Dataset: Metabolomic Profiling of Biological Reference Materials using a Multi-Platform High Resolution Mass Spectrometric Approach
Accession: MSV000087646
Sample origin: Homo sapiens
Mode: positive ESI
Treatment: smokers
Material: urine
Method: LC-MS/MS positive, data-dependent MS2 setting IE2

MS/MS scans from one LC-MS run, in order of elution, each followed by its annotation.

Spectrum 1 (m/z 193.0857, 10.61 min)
+++ (over 40%): [111.0439 [C6H7O2+ loss of C5H6O], 83.0490 [C5H7O+]]
++ (10 to 40%): [193.0843 [precursor]]
+ (up to 10%): [133.1010, 147.1166, 151.0388 [C8H7O3+ loss of C3H6], 175.1115, 55.0545 [C4H7+]]
Call: Composition C11H13O3+; not identified further. Confidence 0.99.

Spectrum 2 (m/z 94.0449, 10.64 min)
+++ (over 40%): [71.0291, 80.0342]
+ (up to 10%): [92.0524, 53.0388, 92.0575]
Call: No annotation.

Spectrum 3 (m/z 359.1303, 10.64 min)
+++ (over 40%): [183.0990 [C8H16NaO3+]]
++ (10 to 40%): [359.1292 [precursor], 199.0211 [C6H8NaO6+]]
+ (up to 10%): [181.0106, 171.0802]
Call: Ion C14H24NaO9+, likely [M+Na]+ of C14H24O9; structure open. Confidence 0.99.

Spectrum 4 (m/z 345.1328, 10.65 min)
+++ (over 40%): [159.1166 [C12H15+]]
++ (10 to 40%): [227.1062 [C15H15O2+], 281.1167 [C18H17O3+ loss of CH2O2 + H2O], 345.1314 [precursor], 199.1115 [C14H15O+], 253.1219 [C17H17O2+ loss of C2H4O4], 299.1271 [C18H19O4+ loss of CH2O2]]
+ (up to 10%): [123.1166 [C9H15+], 99.0075 [C4H3O3+], 225.1266 [C16H17O+], 327.1223 [C19H19O5+ loss of H2O], 201.1269 [C14H17O+], 213.1273 [C15H17O+], 141.0181 [C6H5O4+]]
Call: Composition C19H21O6+; not identified further. Confidence 0.99.

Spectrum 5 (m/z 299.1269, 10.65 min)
+++ (over 40%): [253.1218 [C17H17O2+ loss of CH2O2], 299.1282 [precursor], 225.1272 [C16H17O+ loss of C2H2O3], 281.1167 [C18H17O3+ loss of H2O], 271.1326 [C17H19O3+ loss of CO], 183.1164 [C14H15+]]
++ (10 to 40%): [197.1322 [C15H17+], 235.1105 [C17H15O+ loss of CH2O2 + H2O], 219.1008 [C13H15O3+ loss of C5H4O], 227.1059 [C15H15O2+ loss of C3H4O2], 211.1117 [C15H15O+ loss of C3H4O3], 155.0849 [C12H11+], 235.1311, 199.1115 [C14H15O+]]
Call: Composition C18H19O4+; not identified further. Confidence 0.99.
Possible structures for C18H20O5 [M+H-H2O]+ (probability): Lentinellic acid, CC1(C)CC2C3OC(=O)C(C(=O)O)=CC3=C3C(=O)CC3(C)C2C1, p=0.21; none of these, p=0.79

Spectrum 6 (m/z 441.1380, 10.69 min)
+++ (over 40%): [223.0960 [C12H15O4+]]
++ (10 to 40%): [265.1064 [C14H17O5+], 165.0544 [C9H9O3+], 283.1170 [C14H19O6+], 265.1404, 423.1280 [C20H23O10+ loss of H2O], 205.0858 [C12H13O3+]]
+ (up to 10%): [363.1054, 159.1167 [C12H15+], 85.0283 [C4H5O2+], 141.0177 [C6H5O4+], 305.0649 [C15H13O7+], 381.1168 [C18H21O9+ loss of C2H4O2], 221.0808 [C12H13O4+]]
Call: Composition C20H25O11+; not identified further. Confidence 0.98.

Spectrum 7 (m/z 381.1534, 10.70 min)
+++ (over 40%): [159.1165 [C12H15+]]
++ (10 to 40%): [177.1271 [C12H17O+], 119.0853 [C9H11+], 271.1322 [C17H19O3+], 363.1427 [C19H23O7+ loss of H2O]]
+ (up to 10%): [141.0179 [C6H5O4+], 205.1218 [C13H17O2+], 85.0283, 163.0748, 205.0843]
Call: Composition C19H25O8+; not identified further. Confidence 1.00.

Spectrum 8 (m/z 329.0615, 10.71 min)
+++ (over 40%): [130.0497 [C5H8NO3+], 107.0490 [C7H7O+], 122.0268 [C3H8NO2S+], 164.0373 [C5H10NO3S+]]
++ (10 to 40%): [223.0199 [C6H11N2O3S2+], 88.0391 [C3H6NO2+], 163.9832 [C4H6NO2S2+]]
+ (up to 10%): [293.1021, 125.0961 [C8H13O+], 146.0270 [C5H8NO2S+], 118.0319 [C4H8NOS+], 184.0429 [C8H10NO2S+], 147.0220, 311.1118]
Call: Ion C13H17N2O4S2+, likely [M+H]+ of C13H16N2O4S2; structure open. Class: Carboxylic acids and derivatives. Confidence 0.97.

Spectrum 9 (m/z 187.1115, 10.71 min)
+++ (over 40%): [187.1114 [precursor], 159.1166 [C12H15+ loss of CO]]
++ (10 to 40%): [117.0696 [C9H9+ loss of C4H6O], 159.0804 [C11H11O+ loss of C2H4], 123.1166, 88.0214]
+ (up to 10%): [145.0645 [C10H9O+ loss of C3H6], 145.1009 [C11H13+ loss of C2H2O], 172.0880 [C12H12O+•], 169.1012 [C13H13+ loss of H2O], 131.0853 [C10H11+ loss of C3H4O], 81.0697 [C6H9+], 143.0850 [C11H11+ loss of C2H4O], 158.0730]
Call: Composition C13H15O+; not identified further. Confidence 0.99.

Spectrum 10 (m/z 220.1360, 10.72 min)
+++ (over 40%): [203.1097 [C10H19O2S+ loss of NH3], 125.0959 [C8H13O+ loss of C2H9NOS]]
++ (10 to 40%): [97.1011 [C7H13+], 143.1065 [C8H15O2+ loss of C2H7NS], 61.0108 [C2H5S+]]
+ (up to 10%): [83.0854 [C6H11+], 55.0544 [C4H7+], 115.0574, 107.0851, 220.1368 [precursor]]
Call: Composition C10H22NO2S+; not identified further. Class: Lactones. Confidence 0.96.

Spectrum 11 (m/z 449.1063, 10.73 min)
+++ (over 40%): [273.0752 [C15H13O5+]]
++ (10 to 40%): [227.1273, 85.0283 [C4H5O2+], 255.2102]
+ (up to 10%): [125.0959 [C8H13O+], 153.0178 [C7H5O4+], 60.0810, 273.1084]
Call: Composition C21H21O11+; not identified further. Confidence 0.99.

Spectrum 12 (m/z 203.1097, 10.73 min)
+++ (over 40%): [97.1011 [C7H13+], 125.0959 [C8H13O+ loss of C2H6OS]]
++ (10 to 40%): [83.0854 [C6H11+], 61.0108 [C2H5S+], 55.0545 [C4H7+], 143.1065 [C8H15O2+ loss of C2H4S], 107.0854 [C8H11+ loss of C2H8O2S], 203.1086 [precursor]]
+ (up to 10%): [69.0335 [C4H5O+], 81.0698 [C6H9+], 67.0543 [C5H7+], 115.0576 [C6H11S+ loss of C4H8O2], 69.0699 [C5H9+], 79.0541 [C6H7+]]
Call: Composition C10H19O2S+; not identified further. Confidence 0.98.

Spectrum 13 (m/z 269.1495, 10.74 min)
+++ (over 40%): [130.0497 [C5H8NO3+]]
++ (10 to 40%): [129.0656 [C5H9N2O2+], 147.0763 [C5H11N2O3+], 95.0853 [C7H11+], 84.0442 [C4H6NO+], 123.0802 [C8H11O+]]
+ (up to 10%): [140.1070 [C8H14NO+], 205.1228, 101.0709 [C4H9N2O+], 251.1246, 233.1166, 83.0601 [C4H7N2+], 251.1775, 81.0698 [C6H9+]]
Call: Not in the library, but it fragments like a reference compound (CCCCC=CC(=O)NC(CCC(N)=O)C(=O)O) offset by +12.0000 = +C. Ion C13H21N2O4+, neutral C13H20N2O4. The scaffold is a hypothesis.

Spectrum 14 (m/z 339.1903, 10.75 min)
+++ (over 40%): [130.0498 [C5H8NO3+], 147.0763 [C5H11N2O3+], 175.1105 [C12H15O+], 193.1220 [C12H17O2+], 129.0654 [C5H9N2O2+], 210.1483 [C12H20NO2+], 294.1691 [C16H24NO4+ loss of CH3NO], 84.0445 [C4H6NO+]]
++ (10 to 40%): [147.1165 [C11H15+], 151.1112 [C10H15O+], 102.0549 [C4H8NO2+], 135.0803 [C9H11O+], 133.1010 [C10H13+], 101.0707 [C4H9N2O+]]
Call: Ion C17H27N2O5+, likely [M+H]+ of C17H26N2O5; structure open. Class: Carboxylic acids and derivatives. Confidence 0.90.

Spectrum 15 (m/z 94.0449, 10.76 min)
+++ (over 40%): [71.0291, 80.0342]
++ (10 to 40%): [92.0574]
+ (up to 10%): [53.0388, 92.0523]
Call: Unassigned.

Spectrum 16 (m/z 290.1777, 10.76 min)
+++ (over 40%): [273.1512 [C14H25O3S+ loss of NH3]]
++ (10 to 40%): [195.1377 [C12H19O2+ loss of C2H9NOS], 185.0991 [C10H17OS+], 177.1272 [C12H17O+], 213.1480 [C12H21O3+ loss of C2H7NS], 227.1095 [C12H19O2S+ loss of C2H9NO], 149.1322 [C11H17+], 290.1776 [precursor], 135.1167 [C10H15+]]
+ (up to 10%): [167.1428 [C11H19O+], 119.0854 [C9H11+], 71.0490 [C4H7O+], 159.1165 [C12H15+], 133.1010 [C10H13+]]
Call: Tentative composition C14H28NO3S+. Confidence 0.77.

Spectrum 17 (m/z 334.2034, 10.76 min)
+++ (over 40%): [239.1637 [C14H23O3+ loss of C2H9NOS], 317.1774 [C16H29O4S+ loss of NH3], 334.2030 [precursor], 113.0959 [C7H13O+], 221.1533 [C14H21O2+], 195.1375 [C12H19O2+]]
++ (10 to 40%): [99.0803 [C6H11O+], 135.1166 [C10H15+], 127.0751 [C7H11O2+], 299.1669 [C16H27O3S+ loss of H2O + NH3], 161.1320 [C12H17+], 81.0698 [C6H9+], 193.1585 [C13H21O+], 95.0855 [C7H11+]]
Call: Tentative composition C16H32NO4S+. Confidence 0.57.

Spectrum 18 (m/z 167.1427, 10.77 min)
+++ (over 40%): [149.1322 [C11H17+ loss of H2O], 167.1426 [precursor], 107.0853 [C8H11+ loss of C3H8O], 69.0699 [C5H9+ loss of C6H10O], 125.0595]
++ (10 to 40%): [71.0855 [C5H11+ loss of C6H8O], 93.0698 [C7H9+ loss of C4H10O], 99.0802 [C6H11O+ loss of C5H8], 81.0697 [C6H9+ loss of C5H10O], 121.1009 [C9H13+ loss of C2H6O], 83.0490 [C5H7O+ loss of C6H12], 111.0802 [C7H11O+ loss of C4H8], 61.0286, 67.0542 [C5H7+]]
Call: Composition C11H19O+; not identified further. Confidence 1.00.

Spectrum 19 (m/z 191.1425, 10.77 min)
+++ (over 40%): [145.1009 [C11H13+ loss of C2H6O], 117.0697 [C9H9+ loss of C4H10O]]
++ (10 to 40%): [191.1424 [precursor], 163.0750, 131.0853 [C10H11+ loss of C3H8O], 173.0959]
+ (up to 10%): [135.0802 [C9H11O+ loss of C4H8], 173.1321 [C13H17+ loss of H2O], 107.0853 [C8H11+ loss of C5H8O], 107.0489 [C7H7O+ loss of C6H12], 133.1009 [C10H13+ loss of C3H6O], 91.0540 [C7H7+], 109.1010 [C8H13+ loss of C5H6O], 163.1114 [C11H15O+ loss of C2H4]]
Call: Composition C13H19O+; not identified further. Confidence 1.00.

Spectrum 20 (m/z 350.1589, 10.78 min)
+++ (over 40%): [291.0856 [C15H15O6+ loss of C3H9N], 85.0283 [C4H5O2+], 189.0543 [C11H9O3+], 350.1589 [precursor]]
+ (up to 10%): [207.0647 [C11H11O4+], 159.0437 [C10H7O2+], 60.0810]
Call: Composition C18H24NO6+; not identified further. Confidence 0.92.

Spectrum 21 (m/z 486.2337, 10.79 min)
+++ (over 40%): [85.0283 [C4H5O2+], 486.2328 [precursor], 310.2007 [C17H28NO4+]]
++ (10 to 40%): [251.1267 [C14H19O4+]]
+ (up to 10%): [121.1010 [C9H13+], 157.0495 [C7H9O4+], 149.0961 [C10H13O+], 261.0602 [C10H13O8+], 131.0853 [C10H11+], 468.2212 [C23H34NO9+ loss of H2O], 103.0388 [C4H7O3+], 54.0254, 88.0756 [C4H10NO+], 310.2375 [C18H32NO3+]]
Call: Ion C23H36NO10+, likely [M+H]+ of C23H35NO10; structure open. Class: Fatty Acyls. Confidence 0.90.

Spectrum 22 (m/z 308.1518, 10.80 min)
+++ (over 40%): [141.1272 [C9H17O+], 123.1166 [C9H15+]]
++ (10 to 40%): [85.0283 [C4H5O2+], 81.0698 [C6H9+], 291.1249 [C13H23O5S+ loss of NH3], 308.1505 [precursor]]
+ (up to 10%): [67.0542 [C5H7+], 249.1111, 187.1324 [C10H19O3+], 122.0271 [C3H8NO2S+], 119.0856]
Call: Composition C13H26NO5S+; not identified further. Confidence 0.95.

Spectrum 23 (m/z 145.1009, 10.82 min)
+++ (over 40%): [145.1010 [precursor], 117.0697 [C9H9+ loss of C2H4]]
++ (10 to 40%): [91.0541 [C7H7+ loss of C4H6], 122.0190]
+ (up to 10%): [130.0775 [C10H10+•], 105.0697 [C8H9+ loss of C3H4], 99.0439, 121.9660, 143.0855, 115.0540 [C9H7+ loss of C2H6]]
Call: Composition C11H13+; not identified further. Confidence 1.00.

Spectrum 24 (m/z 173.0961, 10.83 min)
+++ (over 40%): [173.0958 [precursor], 117.0697 [C9H9+ loss of C3H4O]]
++ (10 to 40%): [145.1010 [C11H13+ loss of CO], 155.0853 [C12H11+ loss of H2O]]
+ (up to 10%): [131.0854 [C10H11+ loss of C2H2O], 150.0145, 145.0648 [C10H9O+ loss of C2H4], 91.0540 [C7H7+ loss of C5H6O], 158.0727, 143.0855 [C11H11+ loss of CH2O], 95.0853, 122.0190, 115.0539, 155.1260]
Call: Composition C12H13O+; not identified further. Possibly formed in the source. Confidence 1.00.

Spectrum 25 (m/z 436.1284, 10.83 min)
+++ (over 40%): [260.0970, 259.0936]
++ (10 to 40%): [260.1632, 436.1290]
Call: No annotation.

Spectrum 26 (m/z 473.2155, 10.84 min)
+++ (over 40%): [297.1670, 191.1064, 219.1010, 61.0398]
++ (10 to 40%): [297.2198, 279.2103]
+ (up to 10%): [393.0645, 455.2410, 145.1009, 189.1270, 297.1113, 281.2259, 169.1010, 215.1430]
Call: No confident match or formula.

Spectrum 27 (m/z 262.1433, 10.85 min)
+++ (over 40%): [159.1165 [C12H15+]]
++ (10 to 40%): [216.1040, 76.0392 [C2H6NO2+]]
+ (up to 10%): [221.1067, 244.0980]
Call: Ion C15H20NO3+, likely [M+H]+ of C15H19NO3; structure open. Class: Carboxylic acids and derivatives. Confidence 0.93.

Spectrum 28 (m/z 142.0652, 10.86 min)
+++ (over 40%): [142.0650 [precursor], 115.0541 [C9H7+ loss of HCN]]
+ (up to 10%): [60.0445, 118.9675, 113.9635, 131.9743, 83.0854, 72.9371, 90.9476, 56.9425]
Call: Composition C10H8N+; not identified further. Confidence 0.99.

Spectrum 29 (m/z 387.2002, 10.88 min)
+++ (over 40%): [211.1688 [C13H23O2+], 193.1584 [C13H21O+], 135.1166 [C10H15+], 211.1301, 175.1478 [C13H19+], 109.1011 [C8H13+]]
++ (10 to 40%): [119.0854 [C9H11+], 133.1010 [C10H13+], 211.0421]
+ (up to 10%): [95.0855 [C7H11+], 121.1007 [C9H13+], 151.1478 [C11H19+], 123.0807 [C8H11O+], 199.0207]
Call: Ion C19H31O8+, likely [M+H]+ of C19H30O8; structure open. Confidence 0.93.

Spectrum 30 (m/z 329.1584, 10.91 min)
+++ (over 40%): [311.1479 [C16H23O6+ loss of H2O], 265.1429 [C15H21O4+ loss of CH2O2 + H2O], 293.1375 [C16H21O5+ loss of 2 H2O], 135.1166 [C10H15+], 283.1532 [C15H23O5+ loss of CH2O2], 247.1322 [C15H19O3+ loss of CH6O4], 231.1373 [C15H19O2+ loss of CH6O5], 107.0853 [C8H11+]]
++ (10 to 40%): [153.1273 [C10H17O+], 93.0697 [C7H9+], 275.1273 [C16H19O4+ loss of 3 H2O], 329.1615 [precursor], 85.0283 [C4H5O2+], 223.1325 [C13H19O3+]]
Call: Composition C16H25O7+; not identified further. Confidence 1.00.
